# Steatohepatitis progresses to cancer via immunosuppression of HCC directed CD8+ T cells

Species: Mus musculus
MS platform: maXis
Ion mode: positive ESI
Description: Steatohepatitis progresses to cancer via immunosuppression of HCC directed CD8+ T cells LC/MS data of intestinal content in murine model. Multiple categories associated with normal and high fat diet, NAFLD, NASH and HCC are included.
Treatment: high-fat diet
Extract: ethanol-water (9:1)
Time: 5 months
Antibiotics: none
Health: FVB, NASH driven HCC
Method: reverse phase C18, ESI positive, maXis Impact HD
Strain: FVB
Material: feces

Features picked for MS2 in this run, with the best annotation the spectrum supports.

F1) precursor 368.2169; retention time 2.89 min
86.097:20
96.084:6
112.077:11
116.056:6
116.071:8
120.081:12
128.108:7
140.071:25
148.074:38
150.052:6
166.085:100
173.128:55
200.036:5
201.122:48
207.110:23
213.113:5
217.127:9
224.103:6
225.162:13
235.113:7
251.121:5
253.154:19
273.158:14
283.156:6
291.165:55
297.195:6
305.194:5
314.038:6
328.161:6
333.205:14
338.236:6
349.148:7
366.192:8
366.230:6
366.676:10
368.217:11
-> C18H30N3O5+; most likely C18H29N3O5 as [M+H]+. No structure assigned. Class: Polypeptides. Estimated probability 0.90.
Peak formulas, by exact mass: m/z 86.097 C5H12N+; m/z 112.077 C6H10NO+; m/z 116.071 C5H10NO2+; m/z 120.081 C8H10N+; m/z 128.108 C7H14NO+; m/z 140.071 C7H10NO2+; m/z 148.074 C9H10NO+; m/z 166.085 C9H12NO2+; m/z 173.128 C8H17N2O2+ loss of C10H13NO3; m/z 201.122 C9H17N2O3+ loss of C9H13NO2; m/z 207.110 C11H15N2O2+ loss of C7H15NO3; m/z 213.113 C11H17O4+ loss of C7H13N3O; m/z 224.103 C10H14N3O3+ loss of C8H16O2; m/z 225.162 C17H21+ loss of CH9N3O5; m/z 253.154 C13H21N2O3+ loss of C5H9NO2; m/z 273.158 C16H21N2O2+ loss of C2H9NO3; m/z 368.217 C18H30N3O5+ precursor
Structure candidates for C18H29N3O5 [M+H]+, most likely first: CCC(C)C(NC(=O)C1CCCN1C(C)=O)C(=O)N1CCCC1C(=O)O (in silico) 0.09; CC(=O)N1CCCC1C(=O)NC(CC(C)C)C(=O)N1CCCC1C(=O)O (in silico) 0.05; something else 0.86

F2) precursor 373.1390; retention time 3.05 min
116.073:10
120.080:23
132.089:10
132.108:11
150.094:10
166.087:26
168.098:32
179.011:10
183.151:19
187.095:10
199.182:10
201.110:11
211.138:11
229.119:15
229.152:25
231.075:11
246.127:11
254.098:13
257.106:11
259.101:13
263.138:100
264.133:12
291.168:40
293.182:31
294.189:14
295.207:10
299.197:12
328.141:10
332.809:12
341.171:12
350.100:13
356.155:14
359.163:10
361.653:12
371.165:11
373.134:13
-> No confident match or formula.

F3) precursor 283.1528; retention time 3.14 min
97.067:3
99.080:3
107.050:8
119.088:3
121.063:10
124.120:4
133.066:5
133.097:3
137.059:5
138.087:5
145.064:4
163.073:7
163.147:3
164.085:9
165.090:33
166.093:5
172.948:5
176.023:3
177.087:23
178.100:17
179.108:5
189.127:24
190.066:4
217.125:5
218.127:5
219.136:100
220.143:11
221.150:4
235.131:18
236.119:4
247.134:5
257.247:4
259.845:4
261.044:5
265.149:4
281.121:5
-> C15H23O5+; most likely C15H22O5 as [M+H]+. No structure assigned. Estimated probability 0.91.
Peak formulas, by exact mass: m/z 107.050 C7H7O+ loss of C8H16O4; m/z 121.063 C8H9O+ loss of C7H14O4; m/z 133.066 C9H9O+ loss of C6H14O4; m/z 137.059 C8H9O2+ loss of C7H14O3; m/z 163.073 C10H11O2+ loss of C5H12O3; m/z 165.090 C10H13O2+ loss of C5H10O3; m/z 179.108 C11H15O2+ loss of C4H8O3; m/z 189.127 C13H17O+ loss of C2H6O4; m/z 219.136 C14H19O2+ loss of CH2O2 + H2O; m/z 221.150 C14H21O2+ loss of CH2O3; m/z 235.131 C14H19O3+ loss of CH4O2; m/z 247.134 C15H19O3+ loss of 2 H2O

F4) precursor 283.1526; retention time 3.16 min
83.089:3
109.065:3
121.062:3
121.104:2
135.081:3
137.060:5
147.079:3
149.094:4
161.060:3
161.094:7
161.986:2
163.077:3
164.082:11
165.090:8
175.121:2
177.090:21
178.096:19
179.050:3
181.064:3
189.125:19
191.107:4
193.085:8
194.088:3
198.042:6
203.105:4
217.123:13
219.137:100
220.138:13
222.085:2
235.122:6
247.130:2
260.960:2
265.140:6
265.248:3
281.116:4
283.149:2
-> C15H23O5+; most likely C15H22O5 as [M+H]+. No structure assigned. Estimated probability 0.93.
Peak formulas, by exact mass: m/z 137.060 C8H9O2+ loss of C7H14O3; m/z 161.094 C11H13O+ loss of C4H10O4; m/z 165.090 C10H13O2+ loss of C5H10O3; m/z 177.090 C11H13O2+ loss of C4H10O3; m/z 189.125 C13H17O+ loss of C2H6O4; m/z 191.107 C12H15O2+ loss of C3H8O3; m/z 193.085 C11H13O3+ loss of C4H10O2; m/z 203.105 C13H15O2+ loss of C2H8O3; m/z 217.123 C14H17O2+ loss of CH6O3; m/z 219.137 C14H19O2+ loss of CH2O2 + H2O; m/z 265.140 C15H21O4+ loss of H2O; m/z 283.149 C15H23O5+ precursor

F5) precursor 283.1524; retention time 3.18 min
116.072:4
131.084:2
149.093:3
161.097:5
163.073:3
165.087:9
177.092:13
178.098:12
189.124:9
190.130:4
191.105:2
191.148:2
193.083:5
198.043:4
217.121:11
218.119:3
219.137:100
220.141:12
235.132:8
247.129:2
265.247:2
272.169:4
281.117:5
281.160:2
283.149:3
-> C15H23O5+; most likely C15H22O5 as [M+H]+. No structure assigned. Estimated probability 0.94.
Peak formulas, by exact mass: m/z 189.124 C13H17O+ loss of C2H6O4; m/z 193.083 C11H13O3+ loss of C4H10O2; m/z 217.121 C14H17O2+ loss of CH6O3; m/z 219.137 C14H19O2+ loss of CH2O2 + H2O; m/z 235.132 C14H19O3+ loss of CH4O2; m/z 283.149 C15H23O5+ precursor

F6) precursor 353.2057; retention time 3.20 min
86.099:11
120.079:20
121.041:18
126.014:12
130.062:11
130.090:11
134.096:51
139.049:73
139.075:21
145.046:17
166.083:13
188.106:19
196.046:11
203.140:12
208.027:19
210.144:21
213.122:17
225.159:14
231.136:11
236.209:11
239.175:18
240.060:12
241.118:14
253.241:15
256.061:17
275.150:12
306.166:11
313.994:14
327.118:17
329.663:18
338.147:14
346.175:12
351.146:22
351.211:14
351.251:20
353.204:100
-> Not annotated.

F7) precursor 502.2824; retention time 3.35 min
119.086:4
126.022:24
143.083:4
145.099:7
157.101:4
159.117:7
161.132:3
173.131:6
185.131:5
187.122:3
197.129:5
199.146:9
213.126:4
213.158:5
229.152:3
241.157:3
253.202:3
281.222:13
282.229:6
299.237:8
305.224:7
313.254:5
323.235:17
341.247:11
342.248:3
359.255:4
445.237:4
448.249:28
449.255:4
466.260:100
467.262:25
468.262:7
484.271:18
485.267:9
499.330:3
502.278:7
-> C25H44NO7S+; most likely C25H43NO7S as [M+H]+. No structure assigned. Class: Steroids and steroid derivatives. Estimated probability 0.96.
Peak formulas, by exact mass: m/z 126.022 C2H8NO3S+; m/z 145.099 C11H13+; m/z 159.117 C12H15+; m/z 173.131 C13H17+; m/z 185.131 C14H17+; m/z 197.129 C15H17+; m/z 199.146 C15H19+; m/z 305.224 C23H29+ loss of C2H15NO7S; m/z 323.235 C23H31O+ loss of C2H13NO6S; m/z 448.249 C25H38NO4S+ loss of 3 H2O; m/z 466.260 C25H40NO5S+ loss of 2 H2O; m/z 484.271 C25H42NO6S+ loss of H2O
Structure candidates for C25H43NO7S [M+H]+, most likely first: CC(CC(=O)NCCS(=O)(=O)O)C1CCC2C3C(O)C(O)C4CC(O)CCC4(C)C3CCC12C (in silico) 0.14; CC(CC(=O)NCCS(=O)(=O)O)C1CCC2C3C(O)CC4CC(O)CCC4(C)C3CC(O)C12C 0.06; something else 0.80

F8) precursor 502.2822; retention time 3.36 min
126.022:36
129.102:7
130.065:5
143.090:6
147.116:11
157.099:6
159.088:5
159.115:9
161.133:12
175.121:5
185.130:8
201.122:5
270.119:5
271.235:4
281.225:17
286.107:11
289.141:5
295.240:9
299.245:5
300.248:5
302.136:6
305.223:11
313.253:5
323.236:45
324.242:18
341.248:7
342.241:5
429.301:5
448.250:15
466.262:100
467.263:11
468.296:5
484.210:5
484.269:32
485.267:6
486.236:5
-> C25H44NO7S+; most likely C25H43NO7S as [M+H]+. No structure assigned. Class: Steroids and steroid derivatives. Estimated probability 0.94.
Peak formulas, by exact mass: m/z 126.022 C2H8NO3S+; m/z 130.065 C9H8N+; m/z 147.116 C11H15+; m/z 157.099 C12H13+; m/z 159.115 C12H15+; m/z 161.133 C12H17+; m/z 185.130 C14H17+; m/z 281.225 C18H33S+; m/z 295.240 C22H31+; m/z 305.223 C23H29+ loss of C2H15NO7S; m/z 448.250 C25H38NO4S+ loss of 3 H2O; m/z 466.262 C25H40NO5S+ loss of 2 H2O; m/z 468.296 C25H42NO7+ loss of H2S; m/z 484.269 C25H42NO6S+ loss of H2O
Structure candidates for C25H43NO7S [M+H]+, most likely first: CC(CC(=O)NCCS(=O)(=O)O)C1CCC2C3C(O)C(O)C4CC(O)CCC4(C)C3CCC12C (in silico) 0.14; CC(CC(=O)NCCS(=O)(=O)O)C1CCC2C3C(O)CC4CC(O)CCC4(C)C3CC(O)C12C 0.06; something else 0.80

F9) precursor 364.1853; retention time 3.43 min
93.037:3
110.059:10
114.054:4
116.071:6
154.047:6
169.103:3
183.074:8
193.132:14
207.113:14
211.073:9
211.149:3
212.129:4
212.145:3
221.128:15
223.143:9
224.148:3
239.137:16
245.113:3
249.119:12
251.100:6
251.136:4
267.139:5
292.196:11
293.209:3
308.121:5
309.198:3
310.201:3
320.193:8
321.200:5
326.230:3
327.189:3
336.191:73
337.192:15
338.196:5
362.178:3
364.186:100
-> Ion formula C18H26N3O5+; adduct and structure open. Estimated probability 0.92.
Peak formulas, by exact mass: m/z 110.059 C6H8NO+; m/z 114.054 C5H8NO2+; m/z 116.071 C5H10NO2+; m/z 154.047 C7H8NO3+; m/z 183.074 C8H11N2O3+ loss of C10H15NO2; m/z 193.132 C11H17N2O+ loss of C7H9NO4; m/z 207.113 C11H15N2O2+ loss of C7H11NO3; m/z 212.129 C11H18NO3+ loss of C7H8N2O2; m/z 221.128 C12H17N2O2+ loss of C6H9NO3; m/z 223.143 C12H19N2O2+ loss of C6H7NO3; m/z 239.137 C12H19N2O3+ loss of C6H7NO2; m/z 245.113 C10H17N2O5+ loss of C8H9N; m/z 249.119 C13H17N2O3+ loss of C5H9NO2; m/z 251.100 C12H15N2O4+ loss of C6H11NO; m/z 251.136 C13H19N2O3+ loss of C5H7NO2; m/z 308.121 C14H18N3O5+ loss of C4H8; m/z 320.193 C17H26N3O3+ loss of CO2; m/z 336.191 C17H26N3O4+ loss of CO; m/z 364.186 C18H26N3O5+ precursor

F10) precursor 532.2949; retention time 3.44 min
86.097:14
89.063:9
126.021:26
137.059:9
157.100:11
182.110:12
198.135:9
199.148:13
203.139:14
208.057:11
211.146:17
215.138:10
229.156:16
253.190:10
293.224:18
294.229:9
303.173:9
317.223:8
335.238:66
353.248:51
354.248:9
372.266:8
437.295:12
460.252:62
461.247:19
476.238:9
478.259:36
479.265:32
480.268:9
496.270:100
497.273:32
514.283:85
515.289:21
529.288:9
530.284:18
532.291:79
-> C26H46NO8S+; most likely C26H45NO8S as [M+H]+. No structure assigned. Class: Steroids and steroid derivatives. Estimated probability 0.92.
Peak formulas, by exact mass: m/z 86.097 C5H12N+; m/z 126.021 C2H8NO3S+; m/z 137.059 C8H9O2+; m/z 157.100 C12H13+; m/z 199.148 C15H19+; m/z 208.057 C10H10NO4+; m/z 211.146 C16H19+; m/z 229.156 C16H21O+; m/z 294.229 C14H32NO5+; m/z 317.223 C24H29+; m/z 460.252 C26H38NO4S+ loss of H8O4; m/z 478.259 C26H40NO5S+ loss of 3 H2O; m/z 479.265 C23H43O8S+ loss of C3H3N; m/z 496.270 C26H42NO6S+ loss of 2 H2O; m/z 514.283 C26H44NO7S+ loss of H2O; m/z 532.291 C26H46NO8S+ precursor

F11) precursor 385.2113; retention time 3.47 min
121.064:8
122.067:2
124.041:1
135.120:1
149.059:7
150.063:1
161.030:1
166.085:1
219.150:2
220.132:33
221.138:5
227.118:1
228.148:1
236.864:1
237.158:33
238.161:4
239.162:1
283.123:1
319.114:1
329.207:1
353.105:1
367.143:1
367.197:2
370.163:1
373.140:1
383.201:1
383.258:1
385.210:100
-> Ion formula C22H29N2O4+; adduct and structure open. Estimated probability 0.99.
Peak formulas, by exact mass: m/z 121.064 C8H9O+; m/z 149.059 C9H9O2+; m/z 219.150 C13H19N2O+ loss of C9H10O3; m/z 220.132 C13H18NO2+ loss of C9H11NO2; m/z 237.158 C13H21N2O2+ loss of C9H8O2; m/z 367.197 C22H27N2O3+ loss of H2O; m/z 385.210 C22H29N2O4+ precursor

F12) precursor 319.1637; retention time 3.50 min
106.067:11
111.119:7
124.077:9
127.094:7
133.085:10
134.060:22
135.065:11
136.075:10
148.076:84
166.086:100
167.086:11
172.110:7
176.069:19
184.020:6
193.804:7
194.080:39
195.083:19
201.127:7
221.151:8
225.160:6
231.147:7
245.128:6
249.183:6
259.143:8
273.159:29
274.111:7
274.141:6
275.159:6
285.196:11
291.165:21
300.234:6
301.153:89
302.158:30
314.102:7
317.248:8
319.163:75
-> C17H23N2O4+; most likely C17H22N2O4 as [M+H]+. No structure assigned. Estimated probability 0.91.
Peak formulas, by exact mass: m/z 124.077 C7H10NO+ loss of C10H13NO3; m/z 134.060 C8H8NO+ loss of C9H15NO3; m/z 136.075 C8H10NO+ loss of C9H13NO3; m/z 148.076 C9H10NO+ loss of C8H13NO3; m/z 166.086 C9H12NO2+ loss of C8H11NO2; m/z 167.086 C13H11+ loss of C4H12N2O4; m/z 172.110 C12H14N+ loss of C5H9NO4; m/z 176.069 C10H10NO2+ loss of C7H13NO2; m/z 194.080 C10H12NO3+ loss of C7H11NO; m/z 201.127 C14H17O+ loss of C3H6N2O3; m/z 221.151 C14H21O2+ loss of C3H2N2O2; m/z 231.147 C14H19N2O+ loss of C3H4O3; m/z 245.128 C14H17N2O2+ loss of C3H6O2; m/z 259.143 C15H19N2O2+ loss of C2H4O2; m/z 273.159 C16H21N2O2+ loss of CH2O2; m/z 274.141 C16H20NO3+ loss of CH3NO; m/z 301.153 C17H21N2O3+ loss of H2O; m/z 319.163 C17H23N2O4+ precursor

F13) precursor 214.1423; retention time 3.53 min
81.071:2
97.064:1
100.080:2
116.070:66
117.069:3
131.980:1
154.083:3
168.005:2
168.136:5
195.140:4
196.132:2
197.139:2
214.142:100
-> C11H20NO3+; most likely C11H19NO3 as [M+H]+. No structure assigned. Class: Carboxylic acids and derivatives. Estimated probability 0.98.
Peak formulas, by exact mass: m/z 116.070 C5H10NO2+ loss of C6H10O; m/z 117.069 C9H9+ loss of C2H11NO3; m/z 168.136 C10H18NO+ loss of CH2O2; m/z 214.142 C11H20NO3+ precursor

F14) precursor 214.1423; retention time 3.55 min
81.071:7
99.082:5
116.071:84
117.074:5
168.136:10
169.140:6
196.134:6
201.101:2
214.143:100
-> C11H20NO3+; most likely C11H19NO3 as [M+H]+. No structure assigned. Class: Carboxylic acids and derivatives. Estimated probability 0.98.
Peak formulas, by exact mass: m/z 81.071 C6H9+ loss of C5H11NO3; m/z 116.071 C5H10NO2+ loss of C6H10O; m/z 168.136 C10H18NO+ loss of CH2O2; m/z 196.134 C11H18NO2+ loss of H2O; m/z 214.143 C11H20NO3+ precursor
Structure candidates for C11H19NO3 [M+H]+, most likely first: 1-(4-methylpentanoyl)pyrrolidine-2-carboxylic acid, CC(C)CCC(=O)N1CCCC1C(=O)O (in silico) 0.10; 1-hexanoylpyrrolidine-2-carboxylic acid, CCCCCC(=O)N1CCCC1C(=O)O 0.04; something else 0.86

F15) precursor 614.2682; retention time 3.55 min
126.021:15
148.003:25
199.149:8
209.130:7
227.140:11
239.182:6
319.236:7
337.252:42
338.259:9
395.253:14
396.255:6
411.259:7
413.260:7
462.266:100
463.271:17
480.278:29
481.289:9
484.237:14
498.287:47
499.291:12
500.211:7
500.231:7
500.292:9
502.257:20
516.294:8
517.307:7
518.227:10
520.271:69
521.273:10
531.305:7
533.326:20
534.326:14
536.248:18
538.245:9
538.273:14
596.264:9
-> Not annotated.

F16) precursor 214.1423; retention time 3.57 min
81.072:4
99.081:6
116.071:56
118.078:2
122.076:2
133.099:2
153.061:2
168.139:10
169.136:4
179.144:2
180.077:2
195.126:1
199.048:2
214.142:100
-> C11H20NO3+; most likely C11H19NO3 as [M+H]+. No structure assigned. Class: Carboxylic acids and derivatives. Estimated probability 0.98.
Peak formulas, by exact mass: m/z 99.081 C6H11O+ loss of C5H9NO2; m/z 116.071 C5H10NO2+ loss of C6H10O; m/z 214.142 C11H20NO3+ precursor
Structure candidates for C11H19NO3 [M+H]+, most likely first: 1-(4-methylpentanoyl)pyrrolidine-2-carboxylic acid, CC(C)CCC(=O)N1CCCC1C(=O)O (in silico) 0.10; 1-hexanoylpyrrolidine-2-carboxylic acid, CCCCCC(=O)N1CCCC1C(=O)O 0.04; something else 0.86

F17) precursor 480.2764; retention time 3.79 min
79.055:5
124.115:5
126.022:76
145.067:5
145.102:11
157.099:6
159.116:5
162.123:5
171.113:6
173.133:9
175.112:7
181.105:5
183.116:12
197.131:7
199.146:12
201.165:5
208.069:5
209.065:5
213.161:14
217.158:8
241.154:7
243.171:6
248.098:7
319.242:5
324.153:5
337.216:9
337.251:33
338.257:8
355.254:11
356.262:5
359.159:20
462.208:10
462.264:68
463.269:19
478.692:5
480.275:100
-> Ion formula C26H42NO5S+; adduct and structure open. Class: Steroids and steroid derivatives. Possibly formed in the source. Estimated probability 0.97.
Peak formulas, by exact mass: m/z 79.055 C6H7+; m/z 126.022 C2H8NO3S+; m/z 145.067 C7H13OS+; m/z 145.102 C8H17S+; m/z 157.099 C12H13+; m/z 159.116 C12H15+; m/z 173.133 C13H17+; m/z 175.112 C12H15O+; m/z 183.116 C14H15+; m/z 197.131 C15H17+; m/z 199.146 C15H19+; m/z 213.161 C16H21+; m/z 217.158 C15H21O+; m/z 243.171 C17H23O+; m/z 356.262 C20H38NO2S+ loss of C6H4O3; m/z 462.264 C26H40NO4S+ loss of H2O; m/z 480.275 C26H42NO5S+ precursor

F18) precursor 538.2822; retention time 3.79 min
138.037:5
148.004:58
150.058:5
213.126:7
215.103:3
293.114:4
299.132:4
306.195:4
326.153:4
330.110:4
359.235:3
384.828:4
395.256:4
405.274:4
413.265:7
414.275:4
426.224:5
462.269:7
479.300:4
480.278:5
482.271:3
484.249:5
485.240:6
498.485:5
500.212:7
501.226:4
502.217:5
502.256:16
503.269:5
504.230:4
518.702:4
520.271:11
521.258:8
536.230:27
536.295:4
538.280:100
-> Ion formula C26H45NNaO7S+; adduct and structure open. Class: Steroids and steroid derivatives. Estimated probability 0.95.
Peak formulas, by exact mass: m/z 138.037 C7H8NS+; m/z 150.058 C5H12NO2S+; m/z 215.103 C12H16NaO2+; m/z 326.153 C14H25NNaO6+; m/z 405.274 C23H42NaO2S+ loss of C3H3NO5; m/z 462.269 C26H40NO4S+ loss of H5NaO3; m/z 479.300 C25H44NaO7+ loss of CHNS; m/z 520.271 C26H43NNaO6S+ loss of H2O; m/z 538.280 C26H45NNaO7S+ precursor
